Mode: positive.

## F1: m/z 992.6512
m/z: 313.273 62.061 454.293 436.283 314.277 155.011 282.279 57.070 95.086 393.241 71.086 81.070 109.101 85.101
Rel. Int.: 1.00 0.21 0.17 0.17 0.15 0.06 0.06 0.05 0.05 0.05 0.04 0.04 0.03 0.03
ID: No confident match or formula. Retention time: 5.1 min.

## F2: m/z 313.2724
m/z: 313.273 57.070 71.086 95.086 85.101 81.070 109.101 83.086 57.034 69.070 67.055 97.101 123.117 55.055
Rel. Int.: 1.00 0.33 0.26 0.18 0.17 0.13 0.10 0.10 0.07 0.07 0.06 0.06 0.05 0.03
label: [C19H37O3+ precursor] [C4H9+] [C5H11+] [C7H11+] [C6H13+] [C6H9+] [C8H13+] [C6H11+] [C3H5O+] [C5H9+] [C5H7+] [C7H13+] [C9H15+] [C4H7+]
ID: Ion formula C19H37O3+; adduct and structure open. Possibly formed in the source. Co-elutes with F1, which gives this ion as a fragment: possibly formed in the source. Retention time: 5.1 min.

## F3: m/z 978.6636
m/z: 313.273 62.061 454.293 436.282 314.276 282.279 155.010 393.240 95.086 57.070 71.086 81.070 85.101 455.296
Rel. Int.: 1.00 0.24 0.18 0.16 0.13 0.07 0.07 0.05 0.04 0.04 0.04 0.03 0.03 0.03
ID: No confident match or formula. Retention time: 5.1 min.

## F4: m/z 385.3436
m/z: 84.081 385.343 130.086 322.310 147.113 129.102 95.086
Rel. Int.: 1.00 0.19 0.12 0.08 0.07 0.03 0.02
label: [C5H10N+] [C22H45N2O3+ precursor] [C6H12NO2+] [C21H40NO+ (loss of CH5NO2)] - - -
ID: Ion C22H45N2O3+, likely [M+H]+ of C22H44N2O3; structure open. Class: Carboxylic acids and derivatives. Retention time: 5.1 min.
Ranked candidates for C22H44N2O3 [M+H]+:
- 2-amino-6-(hexadecanoylamino)hexanoic acid, CCCCCCCCCCCCCCCC(=O)NCCCCC(N)C(=O)O, p=0.18
- Lys-C16:0, CCCCCCCCCCCCCCCC(=O)NC(CCCCN)C(=O)O, p=0.12
- none of these, p=0.70

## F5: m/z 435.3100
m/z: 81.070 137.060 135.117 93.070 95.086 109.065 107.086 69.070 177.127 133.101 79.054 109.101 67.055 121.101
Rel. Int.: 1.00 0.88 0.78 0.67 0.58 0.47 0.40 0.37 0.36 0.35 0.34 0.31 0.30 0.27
label: [C6H9+] [C8H9O2+] - [C7H9+] [C7H11+] [C7H9O+] [C8H11+] [C5H9+] [C12H17O+] - [C6H7+] [C8H13+] [C5H7+] -
ID: Level 4: C26H43O5+. Retention time: 5.1 min.

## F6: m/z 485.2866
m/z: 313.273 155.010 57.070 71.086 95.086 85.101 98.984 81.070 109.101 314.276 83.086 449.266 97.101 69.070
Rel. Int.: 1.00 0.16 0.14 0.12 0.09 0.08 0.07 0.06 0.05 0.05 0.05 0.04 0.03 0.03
label: [C19H37O3+] [C3H8O5P+] - - - - - - [C8H13+] - - [C22H42O7P+ (loss of 2 H2O)] - -
ID: Level 3: C22H45O9P | [M+H]+ | LPG 16:0 or isomer. Class: lysophosphatidylglycerol. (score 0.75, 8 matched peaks). Retention time: 5.1 min.

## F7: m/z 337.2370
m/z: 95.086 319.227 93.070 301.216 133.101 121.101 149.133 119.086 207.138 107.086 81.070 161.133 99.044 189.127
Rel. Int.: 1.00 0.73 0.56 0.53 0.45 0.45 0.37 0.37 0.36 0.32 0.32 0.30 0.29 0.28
label: [C7H11+] [C20H31O3+ (loss of H2O)] [C7H9+] [C20H29O2+ (loss of 2 H2O)] - - [C11H17+] [C9H11+] [C13H19O2+] [C8H11+] [C6H9+] [C12H17+] [C5H7O2+] [C13H17O+]
ID: Ion formula C20H33O4+; adduct and structure open. Retention time: 5.1 min.

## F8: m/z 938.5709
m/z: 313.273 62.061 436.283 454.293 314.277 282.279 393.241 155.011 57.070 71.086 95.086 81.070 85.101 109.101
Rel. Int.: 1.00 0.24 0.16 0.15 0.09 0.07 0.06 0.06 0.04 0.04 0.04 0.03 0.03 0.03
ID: Unassigned. Retention time: 5.1 min.

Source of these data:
Acquired on: Q Exactive
Run type: blank
Method: C18 positive ESI, Q Exactive
Dataset: Amerindians UrbanizationGradient
Tags: feces, urine, skin, urban
